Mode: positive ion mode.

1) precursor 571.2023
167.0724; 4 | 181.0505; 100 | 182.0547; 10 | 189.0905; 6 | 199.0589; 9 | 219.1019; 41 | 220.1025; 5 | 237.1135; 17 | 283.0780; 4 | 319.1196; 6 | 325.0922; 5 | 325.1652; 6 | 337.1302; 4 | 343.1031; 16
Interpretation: Ion C26H35O14+, likely [M+H]+ of C26H34O14; structure open. Confidence 0.95. Observed at 167 s.
Peak formulas, by exact mass: 343.1031 C15H19O9+ | 337.1302 C17H21O7+ | 325.1652 C17H25O6+ | 325.0922 C15H17O8+ | 319.1196 C17H19O6+ | 237.1135 C13H17O4+ | 219.1019 C13H15O3+ | 199.0589 C9H11O5+ | 189.0905 C12H13O2+ | 181.0505 C9H9O4+

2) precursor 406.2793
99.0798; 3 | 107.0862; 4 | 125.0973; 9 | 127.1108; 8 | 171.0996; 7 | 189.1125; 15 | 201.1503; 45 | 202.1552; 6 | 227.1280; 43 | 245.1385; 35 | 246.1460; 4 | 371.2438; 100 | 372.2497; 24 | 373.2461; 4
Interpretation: Composition C20H40NO7+; not identified further. Class: Glycerolipids. Confidence 0.99. Observed at 345 s.
Peak formulas, by exact mass: 371.2438 C20H35O6+ (loss of H2O + NH3) | 245.1385 C12H21O5+ | 201.1503 C14H19N+• | 189.1125 C9H17O4+ | 127.1108 C8H15O+ | 107.0862 C8H11+

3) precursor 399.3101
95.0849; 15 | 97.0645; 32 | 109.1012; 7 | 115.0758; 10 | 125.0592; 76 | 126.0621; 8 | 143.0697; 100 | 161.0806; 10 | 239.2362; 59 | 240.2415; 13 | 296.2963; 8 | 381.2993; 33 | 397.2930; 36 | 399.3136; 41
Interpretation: Ion C23H43O5+, likely [M+H]+ of C23H42O5; structure open. Confidence 0.83. Observed at 479 s.
Peak formulas, by exact mass: 399.3136 C23H43O5+ precursor | 381.2993 C23H41O4+ (loss of H2O) | 239.2362 C16H31O+ | 161.0806 C7H13O4+ | 143.0697 C7H11O3+ | 125.0592 C7H9O2+ | 115.0758 C6H11O2+ | 109.1012 C8H13+ | 97.0645 C6H9O+ | 95.0849 C7H11+

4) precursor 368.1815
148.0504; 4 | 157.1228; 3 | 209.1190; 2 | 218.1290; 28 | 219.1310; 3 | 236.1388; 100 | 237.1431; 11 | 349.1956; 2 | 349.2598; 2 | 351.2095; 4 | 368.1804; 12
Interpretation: Ion C17H26N3O6+, likely [M+H]+ of C17H25N3O6; structure open. Class: Pyrimidine nucleosides. Confidence 0.91. Observed at 177 s.
Chance of each structure for C17H25N3O6 [M+H]+: CCCCCC(O)c1cnc2ccn(C3OC(CO)C(O)C3O)c(=O)n12 (in silico), p=0.15 | not listed, p=0.85
Peak formulas, by exact mass: 368.1804 C17H26N3O6+ precursor | 236.1388 C12H18N3O2+ | 218.1290 C12H16N3O+

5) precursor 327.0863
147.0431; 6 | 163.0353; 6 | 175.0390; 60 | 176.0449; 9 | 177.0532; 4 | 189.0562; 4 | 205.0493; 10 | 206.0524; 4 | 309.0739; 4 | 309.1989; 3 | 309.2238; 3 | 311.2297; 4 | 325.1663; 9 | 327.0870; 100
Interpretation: Composition C18H15O6+; not identified further. Confidence 0.98. Observed at 165 s.
Peak formulas, by exact mass: 327.0870 C18H15O6+ precursor | 309.0739 C18H13O5+ (loss of H2O) | 205.0493 C11H9O4+ | 177.0532 C10H9O3+ | 175.0390 C10H7O3+ | 147.0431 C9H7O2+

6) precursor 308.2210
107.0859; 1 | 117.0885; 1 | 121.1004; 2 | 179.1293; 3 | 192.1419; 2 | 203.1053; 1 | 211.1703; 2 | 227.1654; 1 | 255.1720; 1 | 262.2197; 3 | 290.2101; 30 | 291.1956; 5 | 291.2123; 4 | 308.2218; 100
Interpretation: Ion C18H30NO3+, likely [M+H]+ of C18H29NO3; structure open. Confidence 0.85. Observed at 232 s.
Chance of each structure for C18H29NO3 [M+H]+: O=C(O)CC1(CN2CC3(CCCCC3)CC2=O)CCCCC1, p=0.37 | not listed, p=0.63
Peak formulas, by exact mass: 308.2218 C18H30NO3+ precursor | 291.1956 C18H27O3+ (loss of NH3) | 290.2101 C18H28NO2+ (loss of H2O) | 227.1654 C13H23O3+ (loss of C5H7N) | 211.1703 C13H23O2+ (loss of C5H7NO) | 121.1004 C9H13+

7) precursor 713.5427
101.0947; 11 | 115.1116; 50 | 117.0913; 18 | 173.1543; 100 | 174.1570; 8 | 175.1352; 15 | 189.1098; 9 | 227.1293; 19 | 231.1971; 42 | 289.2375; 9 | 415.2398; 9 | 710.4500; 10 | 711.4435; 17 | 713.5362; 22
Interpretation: Unassigned. Observed at 439 s.

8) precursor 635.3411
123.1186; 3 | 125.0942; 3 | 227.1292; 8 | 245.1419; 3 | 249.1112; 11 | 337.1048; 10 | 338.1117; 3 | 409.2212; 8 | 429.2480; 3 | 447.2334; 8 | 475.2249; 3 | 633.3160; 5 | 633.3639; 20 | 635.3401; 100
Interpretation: No confident match or formula. Observed at 347 s.

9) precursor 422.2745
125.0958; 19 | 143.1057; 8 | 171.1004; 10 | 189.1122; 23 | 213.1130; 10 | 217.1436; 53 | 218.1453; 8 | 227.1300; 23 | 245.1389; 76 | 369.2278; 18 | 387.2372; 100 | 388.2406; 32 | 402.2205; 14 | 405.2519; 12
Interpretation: Composition C20H40NO8+; not identified further. Class: Fatty Acyls. Confidence 1.00. Observed at 260 s.
Peak formulas, by exact mass: 387.2372 C20H35O7+ (loss of H2O + NH3) | 369.2278 C20H33O6+ (loss of 2 H2O + NH3) | 245.1389 C12H21O5+ | 227.1300 C15H17NO+• | 217.1436 C11H21O4+ | 213.1130 C11H17O4+ | 189.1122 C9H17O4+ | 171.1004 C9H15O3+ | 143.1057 C8H15O2+ | 125.0958 C8H13O+

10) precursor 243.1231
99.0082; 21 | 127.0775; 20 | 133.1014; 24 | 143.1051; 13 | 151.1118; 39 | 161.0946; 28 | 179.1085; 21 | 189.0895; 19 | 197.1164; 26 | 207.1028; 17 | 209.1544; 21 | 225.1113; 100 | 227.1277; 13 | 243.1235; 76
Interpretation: Composition C12H19O5+; not identified further. Confidence 0.95. Observed at 220 s.
Peak formulas, by exact mass: 243.1235 C12H19O5+ precursor | 225.1113 C12H17O4+ (loss of H2O) | 207.1028 C12H15O3+ (loss of 2 H2O) | 197.1164 C11H17O3+ (loss of CH2O2) | 189.0895 C12H13O2+ (loss of 3 H2O) | 151.1118 C10H15O+ (loss of C2H4O4) | 133.1014 C10H13+ | 99.0082 C4H3O3+

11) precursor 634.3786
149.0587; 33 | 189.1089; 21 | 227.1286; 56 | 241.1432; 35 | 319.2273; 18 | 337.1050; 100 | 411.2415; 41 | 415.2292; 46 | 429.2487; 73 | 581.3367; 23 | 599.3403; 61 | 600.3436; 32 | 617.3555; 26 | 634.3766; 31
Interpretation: Composition C31H56NO12+; not identified further. Confidence 0.91. Observed at 340 s.
Peak formulas, by exact mass: 634.3766 C31H56NO12+ precursor | 617.3555 C31H53O12+ (loss of NH3) | 599.3403 C31H51O11+ (loss of H2O + NH3) | 429.2487 C22H37O8+ | 415.2292 C21H35O8+ | 337.1050 C20H17O5+ | 319.2273 C20H31O3+ | 241.1432 C13H21O4+ | 227.1286 C12H19O4+ | 149.0587 C9H9O2+

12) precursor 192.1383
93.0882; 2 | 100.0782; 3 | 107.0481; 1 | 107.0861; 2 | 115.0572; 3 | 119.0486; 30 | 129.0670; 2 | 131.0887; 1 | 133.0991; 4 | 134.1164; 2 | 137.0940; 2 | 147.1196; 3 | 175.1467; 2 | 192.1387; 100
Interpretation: Composition C12H18NO+; not identified further. Class: Benzene and substituted derivatives. Confidence 0.99. Observed at 262 s.
Peak formulas, by exact mass: 192.1387 C12H18NO+ precursor | 119.0486 C8H7O+ (loss of C4H11N) | 107.0861 C8H11+ (loss of C4H7NO) | 107.0481 C7H7O+ (loss of C5H11N)

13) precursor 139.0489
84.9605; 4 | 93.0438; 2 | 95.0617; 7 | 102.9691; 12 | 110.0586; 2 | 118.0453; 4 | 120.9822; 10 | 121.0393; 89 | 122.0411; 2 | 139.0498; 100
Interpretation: Ion C6H7N2O2+, likely [M+H]+ of C6H6N2O2; structure open. Confidence 0.98. Observed at 51 s.
Chance of each structure for C6H6N2O2 [M+H]+: 2-aminonicotinic acid, Nc1ncccc1C(=O)O, p=0.30 | Urocanic acid, O=C(O)C=Cc1cnc[nH]1, p=0.11 | not listed, p=0.59
Peak formulas, by exact mass: 139.0498 C6H7N2O2+ precursor | 121.0393 C6H5N2O+ (loss of H2O)

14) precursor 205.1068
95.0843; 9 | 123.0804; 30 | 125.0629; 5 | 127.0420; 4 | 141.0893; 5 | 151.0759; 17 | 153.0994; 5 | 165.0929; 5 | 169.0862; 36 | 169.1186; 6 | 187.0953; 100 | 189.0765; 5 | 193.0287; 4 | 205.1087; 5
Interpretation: Ion C9H17O5+, likely [M+H]+ of C9H16O5; structure open. Confidence 0.93. Observed at 120 s.
Peak formulas, by exact mass: 205.1087 C9H17O5+ precursor | 189.0765 C8H13O5+ (loss of CH4) | 187.0953 C9H15O4+ (loss of H2O) | 169.0862 C9H13O3+ (loss of 2 H2O) | 151.0759 C9H11O2+ (loss of 3 H2O) | 123.0804 C8H11O+ (loss of CH6O4) | 95.0843 C7H11+

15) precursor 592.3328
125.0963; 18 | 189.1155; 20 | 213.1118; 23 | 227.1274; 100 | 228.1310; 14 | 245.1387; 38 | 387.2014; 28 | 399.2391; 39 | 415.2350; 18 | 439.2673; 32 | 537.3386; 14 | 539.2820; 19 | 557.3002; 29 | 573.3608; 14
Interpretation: Composition C28H50NO12+; not identified further. Confidence 0.98. Observed at 308 s.
Peak formulas, by exact mass: 539.2820 C28H43O10+ (loss of 2 H2O + NH3) | 439.2673 C24H39O7+ | 415.2350 C21H35O8+ | 399.2391 C21H35O7+ | 387.2014 C19H31O8+ | 245.1387 C12H21O5+ | 227.1274 C12H19O4+ | 213.1118 C11H17O4+ | 189.1155 C12H15NO+• | 125.0963 C8H13O+

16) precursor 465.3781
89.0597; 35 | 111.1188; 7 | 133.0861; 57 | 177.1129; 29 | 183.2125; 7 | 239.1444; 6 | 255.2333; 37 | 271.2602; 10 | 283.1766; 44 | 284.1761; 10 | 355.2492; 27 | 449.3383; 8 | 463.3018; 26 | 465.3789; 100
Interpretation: Ion C25H53O7+, likely [M+H]+ of C25H52O7; structure open. Class: Organooxygen compounds. Confidence 0.93. Observed at 433 s.
Chance of each structure for C25H52O7 [M+H]+: CCCCCCCCCCCCCOCCOCCOCCOCCOCCOCCO, p=0.26 | CC(C)CCCCCCCCCCOCCOCCOCCOCCOCCOCCO, p=0.04 | not listed, p=0.70
Peak formulas, by exact mass: 465.3789 C25H53O7+ precursor | 283.1766 C12H27O7+ | 255.2333 C16H31O2+

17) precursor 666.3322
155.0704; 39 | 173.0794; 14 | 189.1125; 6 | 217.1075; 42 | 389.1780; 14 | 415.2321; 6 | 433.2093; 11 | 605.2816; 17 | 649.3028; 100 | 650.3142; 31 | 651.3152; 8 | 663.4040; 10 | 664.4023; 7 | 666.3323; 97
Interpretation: Ion C30H52NO15+, likely [M+NH4]+ of C30H48O15; structure open. Class: Carboxylic acids and derivatives. Confidence 0.91. Observed at 300 s.
Chance of each structure for C30H48O15 [M+NH4]+: O=C1CCCCC(=O)OCCOCCOC(=O)CCCCC(=O)OCCOCCOC(=O)CCCCC(=O)OCCOCCO1 (in silico), p=0.21 | not listed, p=0.79
Peak formulas, by exact mass: 666.3323 C30H52NO15+ precursor | 650.3142 C30H50O15+• | 649.3028 C30H49O15+ (loss of NH3) | 605.2816 C28H45O14+ (loss of C2H7NO) | 433.2093 C20H33O10+ | 415.2321 C21H35O8+ | 389.1780 C18H29O9+ | 217.1075 C10H17O5+ | 189.1125 C9H17O4+ | 173.0794 C8H13O4+ | 155.0704 C8H11O3+

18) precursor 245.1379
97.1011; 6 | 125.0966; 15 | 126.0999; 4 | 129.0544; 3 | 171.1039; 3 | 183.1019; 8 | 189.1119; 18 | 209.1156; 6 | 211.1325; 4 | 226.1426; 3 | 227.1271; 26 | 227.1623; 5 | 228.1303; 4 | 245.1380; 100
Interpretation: Composition C12H21O5+; not identified further. Confidence 0.96. Observed at 185 s.
Peak formulas, by exact mass: 245.1380 C12H21O5+ precursor | 227.1271 C12H19O4+ (loss of H2O) | 209.1156 C12H17O3+ (loss of 2 H2O) | 189.1119 C9H17O4+ (loss of C3H4O) | 183.1019 C10H15O3+ (loss of C2H6O2) | 129.0544 C6H9O3+ | 125.0966 C8H13O+ | 97.1011 C7H13+

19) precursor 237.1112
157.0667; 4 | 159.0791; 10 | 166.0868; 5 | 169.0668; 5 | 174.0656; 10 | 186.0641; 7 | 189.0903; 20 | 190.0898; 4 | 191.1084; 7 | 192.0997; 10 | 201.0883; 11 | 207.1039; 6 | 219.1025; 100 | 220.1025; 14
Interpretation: Composition C13H17O4+; not identified further. Another ion of the same compound would help confirm this. Confidence 0.94. Observed at 172 s.
Peak formulas, by exact mass: 219.1025 C13H15O3+ (loss of H2O) | 189.0903 C12H13O2+ (loss of CH4O2) | 159.0791 C11H11O+ (loss of C2H6O3)

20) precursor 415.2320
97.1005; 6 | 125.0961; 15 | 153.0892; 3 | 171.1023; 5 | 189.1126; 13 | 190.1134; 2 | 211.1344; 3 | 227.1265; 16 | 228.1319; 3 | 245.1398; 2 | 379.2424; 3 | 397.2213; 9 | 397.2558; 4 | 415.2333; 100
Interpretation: Composition C21H35O8+; not identified further. May be an in-source fragment. Confidence 0.91. Observed at 268 s.
Peak formulas, by exact mass: 415.2333 C21H35O8+ precursor | 397.2213 C21H33O7+ (loss of H2O) | 245.1398 C12H21O5+ | 227.1265 C12H19O4+ | 189.1126 C9H17O4+ | 171.1023 C9H15O3+ | 125.0961 C8H13O+ | 97.1005 C7H13+

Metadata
Organism listed for the study: Homo sapiens
MS platform: maXis
Preparation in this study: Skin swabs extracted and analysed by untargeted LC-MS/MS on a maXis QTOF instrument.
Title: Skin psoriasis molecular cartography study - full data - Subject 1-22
Tags: Skin, Psoriasis
Repository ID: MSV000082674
